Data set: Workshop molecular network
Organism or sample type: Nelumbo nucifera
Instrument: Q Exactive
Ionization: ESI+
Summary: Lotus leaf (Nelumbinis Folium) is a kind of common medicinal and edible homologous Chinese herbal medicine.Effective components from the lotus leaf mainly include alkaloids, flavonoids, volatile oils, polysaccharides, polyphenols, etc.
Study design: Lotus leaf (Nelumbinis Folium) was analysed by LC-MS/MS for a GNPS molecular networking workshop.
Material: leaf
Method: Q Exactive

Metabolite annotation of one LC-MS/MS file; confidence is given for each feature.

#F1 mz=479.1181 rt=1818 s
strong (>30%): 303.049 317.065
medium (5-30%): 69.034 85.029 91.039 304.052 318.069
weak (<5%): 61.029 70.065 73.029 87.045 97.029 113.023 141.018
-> The ion is C22H23O12+.
Annotated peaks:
317.065 C16H13O7+ (C6H10O5 lost)
113.023 C5H5O3+
91.039 C3H7O3+
87.045 C4H7O2+
85.029 C4H5O2+
73.029 C3H5O2+
69.034 C4H5O+
61.029 C2H5O2+

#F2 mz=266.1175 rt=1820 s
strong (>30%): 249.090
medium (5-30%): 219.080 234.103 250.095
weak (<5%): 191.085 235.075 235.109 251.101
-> The ion is C17H16NO2+.
Annotated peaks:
249.090 C17H13O2+ (NH3 lost)
219.080 C16H11O+ (CH5NO lost)

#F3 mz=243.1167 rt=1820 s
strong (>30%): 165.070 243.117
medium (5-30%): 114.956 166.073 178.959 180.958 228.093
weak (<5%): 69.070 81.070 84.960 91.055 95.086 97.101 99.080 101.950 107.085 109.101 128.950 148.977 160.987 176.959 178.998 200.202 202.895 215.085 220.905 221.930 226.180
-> The ion is C19H15+.
Annotated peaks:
243.117 C19H15+ (precursor)
228.093 C18H12+•
215.085 C17H11+ (C2H4 lost)
165.070 C13H9+ (C6H6 lost)
91.055 C7H7+ (C12H8 lost)

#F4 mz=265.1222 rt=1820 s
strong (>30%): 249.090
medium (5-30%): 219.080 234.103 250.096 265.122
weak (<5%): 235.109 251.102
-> The ion is C18H17O2+. May be an in-source fragment.
Annotated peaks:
265.122 C18H17O2+ (precursor)
249.090 C17H13O2+ (CH4 lost)
219.080 C16H11O+ (C2H6O lost)

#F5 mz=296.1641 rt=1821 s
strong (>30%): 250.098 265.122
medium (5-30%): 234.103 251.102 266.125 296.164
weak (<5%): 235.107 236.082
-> The ion is C19H22NO2+.
Annotated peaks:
296.164 C19H22NO2+ (precursor)
265.122 C18H17O2+ (CH5N lost)
250.098 C17H14O2+•
234.103 C17H14O+•

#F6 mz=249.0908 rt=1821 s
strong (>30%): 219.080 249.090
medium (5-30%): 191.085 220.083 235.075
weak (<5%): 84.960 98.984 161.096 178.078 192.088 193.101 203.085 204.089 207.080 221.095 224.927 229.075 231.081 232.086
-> The ion is C17H13O2+.
Annotated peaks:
249.090 C17H13O2+ (precursor)
235.075 C16H11O2+ (CH2 lost)
231.081 C17H11O+ (H2O lost)
219.080 C16H11O+ (CH2O lost)
203.085 C16H11+ (CH2O2 lost)
193.101 C15H13+ (C2O2 lost)
191.085 C15H11+ (C2H2O2 lost)

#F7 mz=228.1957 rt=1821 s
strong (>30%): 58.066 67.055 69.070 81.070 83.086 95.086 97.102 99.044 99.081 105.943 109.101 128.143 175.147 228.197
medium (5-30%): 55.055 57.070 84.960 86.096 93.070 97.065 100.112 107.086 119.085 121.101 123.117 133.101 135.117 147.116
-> The ion is C13H26NO2+.
Annotated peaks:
228.197 C13H26NO2+ (precursor)
147.116 C11H15+ (C2H11NO2 lost)
135.117 C10H15+ (C3H11NO2 lost)
133.101 C10H13+ (C3H13NO2 lost)
123.117 C9H15+ (C4H11NO2 lost)
121.101 C9H13+ (C4H13NO2 lost)
119.085 C9H11+ (C4H15NO2 lost)
109.101 C8H13+ (C5H13NO2 lost)
107.086 C8H11+ (C5H15NO2 lost)
99.081 C6H11O+ (C7H15NO lost)
99.044 C5H7O2+ (C8H19N lost)
97.102 C7H13+ (C6H13NO2 lost)
97.065 C6H9O+ (C7H17NO lost)
95.086 C7H11+ (C6H15NO2 lost)
93.070 C7H9+ (C6H17NO2 lost)
83.086 C6H11+ (C7H15NO2 lost)
81.070 C6H9+ (C7H17NO2 lost)
69.070 C5H9+ (C8H17NO2 lost)
67.055 C5H7+ (C8H19NO2 lost)
57.070 C4H9+ (C9H17NO2 lost)
55.055 C4H7+ (C9H19NO2 lost)

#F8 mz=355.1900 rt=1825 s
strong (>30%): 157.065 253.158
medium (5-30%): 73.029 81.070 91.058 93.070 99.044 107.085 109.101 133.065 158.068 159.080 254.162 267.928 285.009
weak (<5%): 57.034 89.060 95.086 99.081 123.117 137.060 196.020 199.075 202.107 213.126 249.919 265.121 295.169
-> C22H27O4+; most likely C22H26O4 as [M+H]+. No structure assigned.
Annotated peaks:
253.158 C18H21O+ (C4H6O3 lost)
199.075 C13H11O2+ (C9H16O2 lost)
159.080 C11H11O+ (C11H16O3 lost)
157.065 C11H9O+ (C11H18O3 lost)
133.065 C9H9O+
123.117 C9H15+
109.101 C8H13+
107.085 C8H11+
99.044 C5H7O2+
93.070 C7H9+
81.070 C6H9+
73.029 C3H5O2+
Structure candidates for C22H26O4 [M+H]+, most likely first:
22% CC(=O)Oc1ccc2c(c1)CCC1C2=CCC2(C)C(OC(C)=O)CCC12
78% none of these

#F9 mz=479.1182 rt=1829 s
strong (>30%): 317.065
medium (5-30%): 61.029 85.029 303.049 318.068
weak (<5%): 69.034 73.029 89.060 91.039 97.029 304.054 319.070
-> Putatively Isorhamnetin-3-O-glucoside (C22H22O12, [M+H]+): COc1cc(-c2oc3cc(O)cc(O)c3c(=O)c2OC2OC(CO)C(O)C(O)C2O)ccc1O Regioisomers cannot be ruled out by MS2.
Annotated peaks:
317.065 C16H13O7+ (C6H10O5 lost)
303.049 C15H11O7+ (C7H12O5 lost)
97.029 C5H5O2+
91.039 C3H7O3+
85.029 C4H5O2+

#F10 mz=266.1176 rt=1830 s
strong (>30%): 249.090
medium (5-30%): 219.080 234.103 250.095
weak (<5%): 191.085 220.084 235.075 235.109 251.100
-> The ion is C17H16NO2+. Class: Aporphines.
Annotated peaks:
249.090 C17H13O2+ (NH3 lost)
219.080 C16H11O+ (CH5NO lost)

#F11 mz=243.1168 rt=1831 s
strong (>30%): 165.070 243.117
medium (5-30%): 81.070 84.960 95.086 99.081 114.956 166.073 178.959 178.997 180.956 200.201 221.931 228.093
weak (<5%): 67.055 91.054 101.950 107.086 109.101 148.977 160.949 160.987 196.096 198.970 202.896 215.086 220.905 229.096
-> The ion is C19H15+.
Annotated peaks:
243.117 C19H15+ (precursor)
228.093 C18H12+•
215.086 C17H11+ (C2H4 lost)
165.070 C13H9+ (C6H6 lost)
91.054 C7H7+ (C12H8 lost)
67.055 C5H7+ (C14H8 lost)

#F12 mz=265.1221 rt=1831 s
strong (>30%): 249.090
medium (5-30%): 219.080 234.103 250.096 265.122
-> The ion is C18H17O2+. May be an in-source fragment.
Annotated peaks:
265.122 C18H17O2+ (precursor)
249.090 C17H13O2+ (CH4 lost)
219.080 C16H11O+ (C2H6O lost)

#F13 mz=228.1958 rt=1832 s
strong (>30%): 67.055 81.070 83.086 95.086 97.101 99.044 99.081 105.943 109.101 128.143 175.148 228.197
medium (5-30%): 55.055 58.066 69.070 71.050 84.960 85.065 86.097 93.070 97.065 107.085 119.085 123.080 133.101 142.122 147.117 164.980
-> The ion is C13H26NO2+.
Annotated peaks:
228.197 C13H26NO2+ (precursor)
175.148 C13H19+ (2 H2O + NH3 lost)
147.117 C11H15+ (C2H11NO2 lost)
133.101 C10H13+ (C3H13NO2 lost)
123.080 C8H11O+ (C5H15NO lost)
119.085 C9H11+ (C4H15NO2 lost)
109.101 C8H13+ (C5H13NO2 lost)
107.085 C8H11+ (C5H15NO2 lost)
99.081 C6H11O+ (C7H15NO lost)
99.044 C5H7O2+ (C8H19N lost)
97.101 C7H13+ (C6H13NO2 lost)
97.065 C6H9O+ (C7H17NO lost)
95.086 C7H11+ (C6H15NO2 lost)
93.070 C7H9+ (C6H17NO2 lost)
85.065 C5H9O+ (C8H17NO lost)
83.086 C6H11+ (C7H15NO2 lost)
81.070 C6H9+ (C7H17NO2 lost)
71.050 C4H7O+ (C9H19NO lost)
69.070 C5H9+ (C8H17NO2 lost)
67.055 C5H7+ (C8H19NO2 lost)
55.055 C4H7+ (C9H19NO2 lost)

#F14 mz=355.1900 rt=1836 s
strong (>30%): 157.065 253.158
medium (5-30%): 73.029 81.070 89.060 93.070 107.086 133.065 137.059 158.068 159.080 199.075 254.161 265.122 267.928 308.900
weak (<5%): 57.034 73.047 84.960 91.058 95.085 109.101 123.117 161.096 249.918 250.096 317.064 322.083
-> C22H27O4+; most likely C22H26O4 as [M+H]+. No structure assigned.
Annotated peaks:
265.122 C18H17O2+ (C4H10O2 lost)
253.158 C18H21O+ (C4H6O3 lost)
199.075 C13H11O2+ (C9H16O2 lost)
159.080 C11H11O+ (C11H16O3 lost)
157.065 C11H9O+ (C11H18O3 lost)
137.059 C8H9O2+
133.065 C9H9O+
107.086 C8H11+
95.085 C7H11+
93.070 C7H9+
81.070 C6H9+
73.029 C3H5O2+
Structure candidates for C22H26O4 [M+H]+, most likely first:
22% CC(=O)Oc1ccc2c(c1)CCC1C2=CCC2(C)C(OC(C)=O)CCC12
78% none of these

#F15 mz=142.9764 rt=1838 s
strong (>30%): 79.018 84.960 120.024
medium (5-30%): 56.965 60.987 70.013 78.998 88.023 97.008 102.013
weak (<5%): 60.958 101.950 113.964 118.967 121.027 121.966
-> No confident match or formula.

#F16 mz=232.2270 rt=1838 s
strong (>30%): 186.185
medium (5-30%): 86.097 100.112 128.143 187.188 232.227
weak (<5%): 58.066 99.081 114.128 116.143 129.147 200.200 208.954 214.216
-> C13H30NO2+; most likely C13H29NO2 as [M+H]+. No structure assigned.
Annotated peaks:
232.227 C13H30NO2+ (precursor)
186.185 C11H24NO+ (C2H6O lost)
128.143 C8H18N+ (C5H12O2 lost)
114.128 C7H16N+ (C6H14O2 lost)
100.112 C6H14N+ (C7H16O2 lost)
86.097 C5H12N+ (C8H18O2 lost)

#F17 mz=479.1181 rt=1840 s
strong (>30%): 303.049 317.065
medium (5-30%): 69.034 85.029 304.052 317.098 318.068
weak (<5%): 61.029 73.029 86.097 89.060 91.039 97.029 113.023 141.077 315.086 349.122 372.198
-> C22H22O12, [M+H]+: Isorhamnetin-3-O-glucoside or an isomer (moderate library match). COc1cc(-c2oc3cc(O)cc(O)c3c(=O)c2OC2OC(CO)C(O)C(O)C2O)ccc1O.
Annotated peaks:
317.065 C16H13O7+ (C6H10O5 lost)
303.049 C15H11O7+ (C7H12O5 lost)
97.029 C5H5O2+
91.039 C3H7O3+
85.029 C4H5O2+

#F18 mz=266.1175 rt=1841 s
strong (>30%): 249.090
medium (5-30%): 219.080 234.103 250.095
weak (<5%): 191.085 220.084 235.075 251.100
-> The ion is C17H16NO2+.
Annotated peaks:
249.090 C17H13O2+ (NH3 lost)
219.080 C16H11O+ (CH5NO lost)

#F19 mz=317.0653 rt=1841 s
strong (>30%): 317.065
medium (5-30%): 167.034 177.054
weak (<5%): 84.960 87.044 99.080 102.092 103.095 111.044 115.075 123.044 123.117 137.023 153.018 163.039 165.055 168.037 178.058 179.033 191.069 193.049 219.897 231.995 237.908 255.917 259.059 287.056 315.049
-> The ion is C16H13O7+.
Annotated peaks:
317.065 C16H13O7+ (precursor)
287.056 C15H11O6+ (CH2O lost)
193.049 C10H9O4+ (C6H4O3 lost)
177.054 C10H9O3+ (C6H4O4 lost)
167.034 C8H7O4+ (C8H6O3 lost)
165.055 C9H9O3+ (C7H4O4 lost)
163.039 C9H7O3+ (C7H6O4 lost)
153.018 C7H5O4+ (C9H8O3 lost)
137.023 C7H5O3+ (C9H8O4 lost)
123.044 C7H7O2+ (C9H6O5 lost)
111.044 C6H7O2+
87.044 C4H7O2+

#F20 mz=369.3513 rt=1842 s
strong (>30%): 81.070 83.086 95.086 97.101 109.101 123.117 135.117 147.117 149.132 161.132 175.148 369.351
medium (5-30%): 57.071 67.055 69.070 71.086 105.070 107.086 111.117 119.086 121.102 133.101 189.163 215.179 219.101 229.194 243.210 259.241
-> The ion is C27H45+.
Annotated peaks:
369.351 C27H45+ (precursor)
259.241 C19H31+ (C8H14 lost)
229.194 C17H25+ (C10H20 lost)
215.179 C16H23+ (C11H22 lost)
189.163 C14H21+ (C13H24 lost)
175.148 C13H19+ (C14H26 lost)
161.132 C12H17+
149.132 C11H17+
147.117 C11H15+
135.117 C10H15+
133.101 C10H13+
123.117 C9H15+
121.102 C9H13+
119.086 C9H11+
111.117 C8H15+
109.101 C8H13+
107.086 C8H11+
105.070 C8H9+
97.101 C7H13+
95.086 C7H11+
83.086 C6H11+
81.070 C6H9+
71.086 C5H11+
69.070 C5H9+
67.055 C5H7+
57.071 C4H9+

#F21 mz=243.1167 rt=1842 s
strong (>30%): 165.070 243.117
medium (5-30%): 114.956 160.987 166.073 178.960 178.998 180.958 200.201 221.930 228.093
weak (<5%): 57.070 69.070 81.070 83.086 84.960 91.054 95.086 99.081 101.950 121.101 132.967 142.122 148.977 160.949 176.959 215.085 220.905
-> The ion is C19H15+.
Annotated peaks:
243.117 C19H15+ (precursor)
228.093 C18H12+•
165.070 C13H9+ (C6H6 lost)
91.054 C7H7+ (C12H8 lost)

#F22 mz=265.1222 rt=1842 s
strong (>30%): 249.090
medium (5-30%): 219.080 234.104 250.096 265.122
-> The ion is C18H17O2+. May be an in-source fragment.
Annotated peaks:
265.122 C18H17O2+ (precursor)
249.090 C17H13O2+ (CH4 lost)
219.080 C16H11O+ (C2H6O lost)
